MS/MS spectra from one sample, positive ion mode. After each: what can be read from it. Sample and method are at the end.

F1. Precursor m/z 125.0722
m/z: 42.034 | I: 91 = C2H4N+ (loss of C4H5NO) / m/z: 43.036 | I: 19 / m/z: 44.014 | I: 16 = CH2NO+ (loss of C5H7N) / m/z: 55.055 | I: 22 = C4H7+ (loss of C2H2N2O) / m/z: 56.049 | I: 20 = C3H6N+ (loss of C3H3NO) / m/z: 82.053 | I: 17 / m/z: 83.059 | I: 23 / m/z: 84.045 | I: 100 = C4H6NO+ (loss of C2H3N) / m/z: 84.062 | I: 24 / m/z: 125.071 | I: 75 = precursor
What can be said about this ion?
The ion is C6H9N2O+. (p = 0.91). Retention 137.4 min.

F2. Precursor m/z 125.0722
m/z: 42.034 | I: 100 = C2H4N+ (loss of C4H5NO) / m/z: 43.037 | I: 25 / m/z: 59.060 | I: 13 = C2H7N2+ (loss of C4H2O) / m/z: 69.044 | I: 25 = C3H5N2+ (loss of C3H4O) / m/z: 82.049 | I: 6 / m/z: 83.060 | I: 28 = C4H7N2+ (loss of C2H2O) / m/z: 84.045 | I: 86 = C4H6NO+ (loss of C2H3N) / m/z: 84.064 | I: 46 / m/z: 107.059 | I: 17 / m/z: 125.069 | I: 35
Annotation?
The ion is C6H9N2O+. (p = 0.91). Retention 137.3 min.

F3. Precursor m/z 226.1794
m/z: 43.018 | I: 49 = C2H3O+ (loss of C11H21NO) / m/z: 43.054 | I: 48 = C3H7+ (loss of C10H17NO2) / m/z: 55.018 | I: 89 = C3H3O+ (loss of C10H21NO) / m/z: 55.053 | I: 50 = C4H7+ (loss of C9H17NO2) / m/z: 81.070 | I: 55 = C6H9+ (loss of C7H15NO2) / m/z: 86.061 | I: 92 / m/z: 97.101 | I: 100 = C7H13+ (loss of C6H11NO2) / m/z: 107.084 | I: 40 / m/z: 121.100 | I: 86 / m/z: 125.097 | I: 45 = C8H13O+ (loss of C5H11NO)
Best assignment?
Ion C13H24NO2+, likely [M+H]+ of C13H23NO2; structure open. (p = 0.93). Retention 137.4 min.

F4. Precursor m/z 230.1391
m/z: 58.065 | I: 4 = C3H8N+ (loss of C9H8N4) / m/z: 66.034 | I: 10 = C4H4N+ (loss of C8H12N4) / m/z: 71.085 | I: 5 = C5H11+ (loss of C7H5N5) / m/z: 82.065 | I: 20 = C5H8N+ (loss of C7H8N4) / m/z: 106.068 | I: 7 / m/z: 107.059 | I: 6 = C6H7N2+ (loss of C6H9N3) / m/z: 124.088 | I: 52 = C6H10N3+ (loss of C6H6N2) / m/z: 148.086 | I: 12 = C8H10N3+ (loss of C4H6N2) / m/z: 149.080 | I: 9 / m/z: 230.139 | I: 100 = precursor
Annotation?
The ion is C12H16N5+. Class: Diazines. (p = 0.94). Retention 137.4 min.

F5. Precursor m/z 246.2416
m/z: 57.070 | I: 47 = C4H9+ (loss of C10H23NO2) / m/z: 70.064 | I: 59 / m/z: 71.048 | I: 22 = C4H7O+ (loss of C10H25NO) / m/z: 88.076 | I: 100 / m/z: 91.054 | I: 24 / m/z: 106.087 | I: 75 / m/z: 124.087 | I: 37 / m/z: 128.057 | I: 22 / m/z: 228.235 | I: 20 / m/z: 246.240 | I: 78 = precursor
Annotation?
The ion is C14H32NO2+. (p = 1.00). Retention 137.5 min.

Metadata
Organism or sample type: Homo sapiens
Acquired on: 6545 Q-TOF LC/MS
Dataset: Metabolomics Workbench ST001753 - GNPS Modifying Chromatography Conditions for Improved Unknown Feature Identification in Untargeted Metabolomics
Tags: GNPS
